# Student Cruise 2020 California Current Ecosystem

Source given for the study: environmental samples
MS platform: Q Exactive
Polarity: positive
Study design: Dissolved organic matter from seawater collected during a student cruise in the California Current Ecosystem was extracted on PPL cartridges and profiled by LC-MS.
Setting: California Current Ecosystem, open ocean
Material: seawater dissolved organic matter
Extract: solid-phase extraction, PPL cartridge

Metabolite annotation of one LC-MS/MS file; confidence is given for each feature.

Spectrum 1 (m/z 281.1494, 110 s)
281.150/100.0 (C14H21N2O4+ (precursor)) | 263.139/24.0 (C14H19N2O3+ loss of H2O) | 245.129/20.5 (C14H17N2O2+ loss of 2 H2O) | 263.103/11.8 | 123.080/3.9 | 264.084/3.6 |
221.092/3.6 (C11H13N2O3+ loss of C3H8O) | 264.124/3.0 (C14H18NO4+ loss of NH3) | 235.109/2.9 (C12H15N2O3+ loss of C2H6O) | 161.096/2.5 (C11H13O+) | 127.039/2.4 (C6H7O3+) | 218.081/2.3 (C12H12NO3+ loss of C2H9NO) |
111.044/1.9 (C6H7O2+) | 175.076/1.9 (C11H11O2+)
Result: Composition C14H21N2O4+; not identified further.

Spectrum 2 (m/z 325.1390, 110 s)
325.140/100.0 (C15H21N2O6+ (precursor)) | 307.129/43.8 (C15H19N2O5+ loss of H2O) | 308.115/15.4 | 307.092/13.8 | 289.118/12.3 (C15H17N2O4+ loss of 2 H2O) | 279.132/8.6 |
262.108/8.5 (C14H16NO4+ loss of CH5NO2) | 290.103/7.8 (C15H16NO5+ loss of H2O + NH3) | 263.140/7.5 (C14H19N2O3+ loss of CH2O3) | 261.122/7.2 | 279.097/6.2 (C13H15N2O5+ loss of C2H6O) | 140.070/5.8 (C7H10NO2+) |
173.096/5.5 (C12H13O+) | 123.081/5.2
Result: Composition C15H21N2O6+; not identified further.

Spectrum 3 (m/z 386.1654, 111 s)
155.034/100.0 (C7H7O4+) | 173.045/36.1 (C7H9O5+) | 85.029/22.6 (C4H5O2+) | 113.024/17.2 (C5H5O3+) | 111.044/13.8 (C6H7O2+) | 131.034/11.1 (C5H7O4+) |
83.050/10.7 (C5H7O+) | 351.109/9.9 | 127.039/9.4 (C6H7O3+) | 99.044/8.1 (C5H7O2+) | 191.055/7.8 (C7H11O6+) | 369.120/7.4 |
305.103/6.8 | 333.098/6.2
Result: C14H28NO11+; most likely C14H24O11 as [M+NH4]+. No structure assigned. Class: Organooxygen compounds.

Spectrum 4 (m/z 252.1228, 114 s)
234.112/100.0 (C13H16NO3+ loss of H2O) | 252.124/71.8 (C13H18NO4+ (precursor)) | 234.077/11.0 | 234.150/8.5 | 206.116/7.3 | 192.101/7.3 |
216.102/6.8 (C13H14NO2+ loss of 2 H2O) | 206.081/6.7 (C11H12NO3+ loss of C2H6O) | 178.085/6.5 | 113.060/6.0 (C6H9O2+) | 156.102/5.3 (C8H14NO2+ loss of C5H4O2) | 220.097/5.2 (C12H14NO3+ loss of CH4O) |
235.109/5.0 | 97.029/4.8 (C5H5O2+)
Result: C13H18NO4+; most likely C13H17NO4 as [M+H]+. No structure assigned.

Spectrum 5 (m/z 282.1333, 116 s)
282.134/100.0 (C14H20NO5+ (precursor)) | 236.128/30.8 (C13H18NO3+ loss of CH2O2) | 178.086/13.5 (C10H12NO2+) | 224.091/11.4 (C11H14NO4+ loss of C3H6O) | 194.118/10.4 (C11H16NO2+ loss of C3H4O3) | 197.045/10.0 (C9H9O5+ loss of C5H11N) |
264.123/9.3 (C14H18NO4+ loss of H2O) | 149.096/7.9 (C10H13O+) | 151.075/7.7 (C9H11O2+) | 127.039/6.6 (C6H7O3+) | 264.087/6.6 | 191.107/5.9 (C12H15O2+ loss of C2H5NO3) |
240.123/5.9 (C12H18NO4+ loss of C2H2O) | 265.118/4.8
Result: C14H20NO5+; most likely C14H19NO5 as [M+H]+. No structure assigned.

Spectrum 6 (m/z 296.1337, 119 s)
187.060/100.0 (C8H11O5+) | 97.029/86.0 (C5H5O2+) | 127.039/72.8 (C6H7O3+) | 219.087/33.5 (C9H15O6+ loss of C2H7NO2) | 103.039/31.6 (C4H7O3+) | 99.044/24.2 (C5H7O2+) |
247.081/21.5 (C10H15O7+ loss of CH7NO) | 278.103/20.6 | 109.029/20.1 (C6H5O2+) | 229.071/17.0 (C10H13O6+ loss of CH9NO2) | 169.050/15.1 (C8H9O4+) | 211.096/14.3 |
139.039/12.2 (C7H7O3+) | 81.034/12.0 (C5H5O+)
Result: C11H22NO8+; most likely C11H18O8 as [M+NH4]+. No structure assigned.

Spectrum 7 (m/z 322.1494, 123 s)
138.055/100.0 (C7H8NO2+) | 168.065/21.5 (C8H10NO3+) | 126.055/17.5 (C6H8NO2+) | 144.065/17.0 (C6H10NO3+) | 186.076/16.4 (C8H12NO4+) | 290.123/6.4 (C12H20NO7+ loss of CH4O) |
98.061/6.3 (C5H8NO+) | 96.045/5.2 (C5H6NO+) | 84.045/4.6 (C4H6NO+)
Result: C13H24NO8+; most likely C13H23NO8 as [M+H]+. No structure assigned. Class: Organooxygen compounds.
Ranked candidates for C13H23NO8 [M+H]+: COC(=O)C(C)OC1C(O)C(CO)OC(OC)C1NC(C)=O: 0.30; CC(=O)NC1C(OCCCCC(=O)O)OC(CO)C(O)C1O: 0.03; none of these: 0.67

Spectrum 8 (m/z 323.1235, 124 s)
323.124/100.0 (C15H19N2O6+ (precursor)) | 305.113/41.8 (C15H17N2O5+ loss of H2O) | 139.059/25.1 | 138.055/22.9 (C7H8NO2+) | 305.150/22.8 | 277.119/16.6 (C14H17N2O4+ loss of CH2O2) |
83.050/9.4 (C5H7O+) | 287.103/9.2 (C15H15N2O4+ loss of 2 H2O) | 291.131/8.9 | 291.102/8.9 | 306.098/8.4 | 126.055/8.4 (C6H8NO2+) |
263.104/7.9 (C13H15N2O4+ loss of C2H4O2) | 216.102/7.2 (C13H14NO2+)
Result: Composition C15H19N2O6+; not identified further.

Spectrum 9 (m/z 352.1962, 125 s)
174.113/100.0 (C8H16NO3+) | 118.087/67.0 (C5H12NO2+) | 88.076/42.9 (C4H10NO+) | 320.171/42.5 (C14H26NO7+ loss of CH4O) | 160.097/42.3 (C7H14NO3+) | 112.076/39.9 (C6H10NO+) |
335.124/35.7 | 98.060/33.8 (C5H8NO+) | 334.132/30.0 | 132.102/21.7 (C6H14NO2+) | 142.086/18.4 (C7H12NO2+) | 334.092/18.0 |
130.087/13.9 (C6H12NO2+) | 99.045/13.5 (C5H7O2+)
Result: C15H30NO8+; most likely C15H29NO8 as [M+H]+. No structure assigned. Class: Organooxygen compounds.

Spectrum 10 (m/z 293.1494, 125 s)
293.151/100.0 (C15H21N2O4+ (precursor)) | 275.139/13.6 (C15H19N2O3+ loss of H2O) | 275.103/11.4 | 123.080/5.7 | 261.124/4.3 (C14H17N2O3+ loss of CH4O) | 111.044/4.1 (C6H7O2+) |
85.029/3.9 (C4H5O2+) | 113.060/3.9 (C6H9O2+) | 139.039/3.0 (C7H7O3+) | 111.081/2.8 (C7H11O+) | 276.124/2.7 | 247.145/2.6 |
87.045/2.6 (C4H7O2+) | 257.092/2.5
Result: Composition C15H21N2O4+; not identified further.

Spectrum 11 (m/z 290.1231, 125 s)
138.055/100.0 (C7H8NO2+) | 126.055/27.9 (C6H8NO2+) | 255.088/27.0 | 144.065/21.9 (C6H10NO3+) | 209.081/21.4 (C11H13O4+ loss of CH7NO3) | 237.076/20.6 (C12H13O5+ loss of 2 H2O + NH3) |
273.072/16.8 | 227.092/15.2 (C11H15O5+ loss of CH5NO2) | 181.086/14.8 (C10H13O3+) | 84.045/14.6 (C4H6NO+) | 168.066/13.9 (C8H10NO3+) | 237.113/13.0 |
167.071/11.9 (C9H11O3+) | 135.044/11.8 (C8H7O2+)
Result: Composition C12H20NO7+; not identified further.

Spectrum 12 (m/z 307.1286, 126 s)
307.129/100.0 (C15H19N2O5+ (precursor)) | 289.118/26.6 (C15H17N2O4+ loss of H2O) | 245.128/12.5 (C14H17N2O2+ loss of CH2O3) | 261.123/6.4 (C14H17N2O3+ loss of CH2O2) | 289.154/5.5 | 85.029/5.5 (C4H5O2+) |
263.139/5.3 (C14H19N2O3+ loss of CO2) | 123.080/4.1 | 83.050/4.0 (C5H7O+) | 247.111/3.8 | 111.044/3.7 (C6H7O2+) | 271.107/3.3 (C15H15N2O3+ loss of 2 H2O) |
289.082/3.2 | 99.044/3.1 (C5H7O2+)
Result: Composition C15H19N2O5+; not identified further.

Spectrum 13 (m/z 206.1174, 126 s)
206.117/100.0 (C12H16NO2+ (precursor)) | 153.091/14.2 (C9H13O2+ loss of C3H3N) | 125.060/6.0 (C7H9O2+ loss of C5H7N) | 160.112/4.8 (C11H14N+ loss of CH2O2) | 188.106/4.4 | 107.086/4.4 (C8H11+ loss of C4H5NO2) |
171.065/4.1 | 145.088/4.0 (C10H11N+•) | 189.075/4.0 | 135.080/3.8 (C9H11O+ loss of C3H5NO) | 113.060/3.7 (C6H9O2+ loss of C6H7N) | 111.044/3.4 (C6H7O2+ loss of C6H9N) |
171.102/3.4 | 178.123/3.1 (C11H16NO+ loss of CO)
Result: Ion formula probably C12H16NO2+.

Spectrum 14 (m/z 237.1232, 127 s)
115.076/100.0 (C6H11O2+) | 237.123/98.8 (C12H17N2O3+ (precursor)) | 219.113/24.2 (C12H15N2O2+ loss of H2O) | 97.065/17.4 (C6H9O+) | 123.081/16.1 | 219.080/9.1 |
177.089/6.8 | 99.044/5.9 (C5H7O2+) | 220.096/5.2 (C12H14NO3+ loss of NH3) | 191.119/5.1 | 139.075/4.3 (C8H11O2+ loss of C4H6N2O) | 193.120/4.2
Result: Composition C12H17N2O3+; not identified further.

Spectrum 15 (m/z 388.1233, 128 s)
353.086/100.0 (C16H17O9+ loss of H2O + NH3) | 335.113/80.5 | 353.124/73.0 | 335.076/65.1 (C16H15O8+ loss of 2 H2O + NH3) | 307.081/61.8 (C15H15O7+ loss of CH7NO3) | 289.108/47.8 |
307.118/47.5 | 325.092/45.7 (C15H17O8+ loss of CH5NO2) | 261.076/36.8 (C14H13O5+) | 317.102/36.1 | 289.071/34.1 (C15H13O6+ loss of CH9NO4) | 371.091/29.6 |
317.065/26.1 (C16H13O7+ loss of H9NO3) | 271.097/25.9
Result: C16H22NO10+; most likely C16H18O10 as [M+NH4]+. No structure assigned.

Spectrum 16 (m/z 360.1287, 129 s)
325.092/100.0 (C15H17O8+ loss of H2O + NH3) | 307.081/70.4 (C15H15O7+ loss of 2 H2O + NH3) | 279.087/65.4 (C14H15O6+ loss of CH7NO3) | 307.118/63.7 | 297.097/50.1 (C14H17O7+ loss of CH5NO2) | 343.099/49.4 |
325.128/41.6 | 261.076/37.4 (C14H13O5+ loss of CH9NO4) | 205.086/36.0 (C12H13O3+) | 233.081/34.0 (C13H13O4+) | 251.092/30.2 (C13H15O5+) | 289.105/28.9 |
289.070/28.5 (C15H13O6+ loss of H9NO3) | 261.111/27.8
Result: C15H22NO9+; most likely C15H18O9 as [M+NH4]+. No structure assigned.

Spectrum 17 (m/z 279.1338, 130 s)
279.135/100.0 (C14H19N2O4+ (precursor)) | 261.124/23.1 (C14H17N2O3+ loss of H2O) | 123.081/11.7 | 97.065/9.4 (C6H9O+) | 99.044/7.3 (C5H7O2+) | 149.023/6.7 (C8H5O3+) |
233.130/5.4 | 261.089/5.1 | 262.108/4.2 (C14H16NO4+ loss of NH3) | 247.109/3.9 (C13H15N2O3+ loss of CH4O) | 243.114/3.8 (C14H15N2O2+ loss of 2 H2O) | 216.102/3.7 (C13H14NO2+ loss of CH5NO2) |
136.076/3.5 (C8H10NO+) | 127.039/3.5 (C6H7O3+)
Result: Ion formula probably C14H19N2O4+.

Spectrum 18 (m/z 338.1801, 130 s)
130.086/100.0 (C6H12NO2+) | 306.154/95.8 (C13H24NO7+ loss of CH4O) | 87.045/45.6 (C4H7O2+) | 146.081/32.0 (C6H12NO3+) | 320.118/25.0 | 98.061/22.4 (C5H8NO+) |
321.108/20.1 | 288.144/16.6 (C13H22NO6+ loss of CH6O2) | 160.097/12.6 (C7H14NO3+) | 302.099/11.9 | 204.123/10.8 (C9H18NO4+) | 292.118/10.7 |
111.044/10.6 (C6H7O2+) | 321.144/9.9
Result: C14H28NO8+; most likely C14H27NO8 as [M+H]+. No structure assigned. Class: Organooxygen compounds.

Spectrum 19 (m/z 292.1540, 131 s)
292.155/100.0 (C16H22NO4+ (precursor)) | 274.145/10.7 (C16H20NO3+ loss of H2O) | 153.054/4.3 (C8H9O3+) | 274.110/4.2 | 96.081/4.0 (C6H10N+) | 257.101/3.7 |
239.091/3.6 | 193.086/3.2 (C11H13O3+ loss of C5H9NO) | 211.096/3.1 (C11H15O4+ loss of C5H7N) | 138.055/3.1 (C7H8NO2+) | 246.111/2.9 | 247.093/2.9 |
139.039/2.8 (C7H7O3+) | 211.060/2.7
Result: Composition C16H22NO4+; not identified further.

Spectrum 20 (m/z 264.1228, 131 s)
264.124/100.0 (C14H18NO4+ (precursor)) | 169.086/46.2 (C9H13O3+ loss of C5H5NO) | 246.111/21.4 | 247.096/18.8 | 127.075/15.2 (C7H11O2+) | 145.086/15.1 (C7H13O3+) |
109.065/14.4 (C7H9O+) | 183.102/13.8 (C10H15O3+ loss of C4H3NO) | 123.081/12.4 | 103.039/12.4 (C4H7O3+) | 218.117/9.0 | 111.044/7.9 (C6H7O2+) |
126.055/7.5 (C6H8NO2+) | 201.091/5.7 (C13H13O2+ loss of CH5NO2)
Result: Composition C14H18NO4+; not identified further.

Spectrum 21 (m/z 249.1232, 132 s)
249.124/100.0 (C13H17N2O3+ (precursor)) | 231.113/14.3 (C13H15N2O2+ loss of H2O) | 231.149/8.1 | 203.119/3.1 | 231.079/2.5 | 127.039/1.9 (C6H7O3+) |
204.102/1.9 (C12H14NO2+ loss of CH3NO) | 205.133/1.8 (C12H17N2O+ loss of CO2) | 111.045/1.6 (C6H7O2+) | 221.128/1.4 (C12H17N2O2+ loss of CO) | 85.029/1.3 (C4H5O2+) | 189.103/1.3 (C11H13N2O+ loss of C2H4O2) |
83.050/1.3 (C5H7O+) | 154.086/1.2 (C8H12NO2+ loss of C5H5NO)
Result: Composition C13H17N2O3+; not identified further.

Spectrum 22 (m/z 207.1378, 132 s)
207.137/100.0 (C13H19O2+ (precursor)) | 149.096/27.7 (C10H13O+ loss of C3H6O) | 147.047/5.6 | 176.120/5.5 (C12H16O+•) | 147.117/5.0 (C11H15+ loss of C2H4O2) | 111.044/4.6 (C6H7O2+ loss of C7H12) |
189.103/3.7 | 136.088/3.3 (C9H12O+•) | 84.057/3.3 | 107.086/3.3 (C8H11+) | 175.042/3.1 | 119.086/2.8 (C9H11+ loss of C4H8O2) |
192.114/2.7 | 109.065/2.3 (C7H9O+ loss of C6H10O)
Result: Composition C13H19O2+; not identified further.

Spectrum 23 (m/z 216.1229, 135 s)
216.123/100.0 (C10H18NO4+ (precursor)) | 98.061/41.8 (C5H8NO+) | 140.071/30.9 (C7H10NO2+ loss of C3H8O2) | 156.102/22.7 (C8H14NO2+ loss of C2H4O2) | 142.086/17.7 (C7H12NO2+ loss of C3H6O2) | 113.060/17.4 (C6H9O2+) |
125.060/14.1 (C7H9O2+ loss of C3H9NO2) | 124.076/13.5 (C7H10NO+ loss of C3H8O3) | 154.123/11.2 (C9H16NO+ loss of CH2O3) | 184.097/10.0 (C9H14NO3+ loss of CH4O) | 148.097/9.4 (C6H14NO3+ loss of C4H4O) | 112.076/8.9 (C6H10NO+) |
166.086/8.4 (C9H12NO2+ loss of CH6O2) | 83.050/7.8 (C5H7O+)
Result: Composition C10H18NO4+; not identified further.

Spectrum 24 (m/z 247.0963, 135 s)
247.098/100.0 (C14H15O4+ (precursor)) | 201.091/81.5 (C13H13O2+ loss of CH2O2) | 157.065/48.5 (C11H9O+ loss of C3H6O3) | 155.085/25.0 (C12H11+ loss of C2H4O4) | 129.070/11.9 (C10H9+) | 173.096/11.9 (C12H13O+ loss of C2H2O3) |
229.086/11.6 (C14H13O3+ loss of H2O) | 202.064/10.8 | 169.086/10.7 | 123.081/10.7 | 183.081/10.6 (C13H11O+ loss of CH2O2 + H2O) | 185.059/10.5 (C12H9O2+ loss of C2H6O2) |
141.070/8.6 (C11H9+) | 229.099/8.2
Result: Composition C14H15O4+; not identified further.

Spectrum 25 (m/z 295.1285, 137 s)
295.130/100.0 (C14H19N2O5+ (precursor)) | 277.119/34.8 (C14H17N2O4+ loss of H2O) | 249.124/10.8 (C13H17N2O3+ loss of CH2O2) | 231.113/10.5 (C13H15N2O2+ loss of CH2O2 + H2O) | 263.103/10.0 (C13H15N2O4+ loss of CH4O) | 233.129/8.5 (C13H17N2O2+ loss of CH2O3) |
277.155/7.3 | 277.078/6.7 | 235.059/6.2 | 278.102/6.0 (C14H16NO5+ loss of NH3) | 235.111/5.7 | 259.108/5.4 (C14H15N2O3+ loss of 2 H2O) |
232.096/5.0 (C13H14NO3+ loss of CH5NO2) | 233.094/4.4
Result: Composition C14H19N2O5+; not identified further.

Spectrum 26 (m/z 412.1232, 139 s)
127.039/100.0 (C6H7O3+) | 109.029/27.6 (C6H5O2+) | 187.060/19.8 (C8H11O5+) | 99.044/11.6 (C5H7O2+) | 229.070/9.0 (C10H13O6+) | 169.049/7.1 (C8H9O4+) |
145.050/6.8 (C6H9O4+) | 81.034/5.2 (C5H5O+)
Result: Composition C18H22NO10+; not identified further.

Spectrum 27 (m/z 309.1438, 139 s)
309.145/100.0 (C15H21N2O5+ (precursor)) | 291.134/33.3 (C15H19N2O4+ loss of H2O) | 123.081/24.7 | 291.097/16.7 | 109.065/9.0 (C7H9O+) | 273.122/7.6 |
169.086/6.8 (C9H13O3+) | 246.113/6.5 (C14H16NO3+ loss of CH5NO2) | 292.120/6.3 | 263.139/6.0 (C14H19N2O3+ loss of CH2O2) | 292.082/6.0 | 277.118/5.7 (C14H17N2O4+ loss of CH4O) |
263.105/5.2 | 245.132/4.6
Result: Composition C15H21N2O5+; not identified further.

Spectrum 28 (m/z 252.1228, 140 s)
234.112/100.0 (C13H16NO3+ loss of H2O) | 252.123/51.9 (C13H18NO4+ (precursor)) | 192.102/12.3 (C11H14NO2+ loss of C2H4O2) | 234.078/6.8 | 216.102/6.6 (C13H14NO2+ loss of 2 H2O) | 206.117/6.3 (C12H16NO2+ loss of CH2O2) |
188.107/5.2 (C12H14NO+ loss of CH2O2 + H2O) | 234.150/5.1 | 206.081/4.8 (C11H12NO3+ loss of C2H6O) | 220.097/4.4 (C12H14NO3+ loss of CH4O) | 234.041/4.3
Result: C13H18NO4+; most likely C13H17NO4 as [M+H]+. No structure assigned.

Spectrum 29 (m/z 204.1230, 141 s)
109.065/100.0 (C7H9O+ loss of C2H9NO3) | 169.086/74.7 (C9H13O3+ loss of H2O + NH3) | 126.092/50.2 | 154.086/40.1 (C8H12NO2+ loss of CH6O2) | 123.081/28.5 | 141.091/23.0 (C8H13O2+ loss of CH5NO2) |
81.070/22.5 (C6H9+) | 204.122/19.6 (C9H18NO4+ (precursor)) | 127.076/14.1 (C7H11O2+ loss of C2H7NO2) | 111.044/12.7 (C6H7O2+ loss of C3H11NO2) | 129.091/12.6 (C7H13O2+ loss of C2H5NO2) | 129.055/11.5 (C6H9O3+ loss of C3H9NO) |
97.065/11.0 (C6H9O+) | 144.066/9.1
Result: Composition C9H18NO4+; not identified further.

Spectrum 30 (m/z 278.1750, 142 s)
278.176/100.0 (C16H24NO3+ (precursor)) | 158.081/13.1 (C7H12NO3+) | 126.091/5.4 (C7H12NO+) | 123.081/3.8 | 260.128/3.7 | 125.060/3.4 (C7H9O2+) |
126.055/3.1 (C6H8NO2+) | 225.112/2.7 | 103.039/2.5 (C4H7O3+) | 183.101/2.5 (C10H15O3+ loss of C6H9N) | 141.091/2.3 (C8H13O2+) | 111.044/2.2 (C6H7O2+) |
155.070/2.2 (C8H11O3+) | 128.071/2.2 (C6H10NO2+)
Result: Composition C16H24NO3+; not identified further.
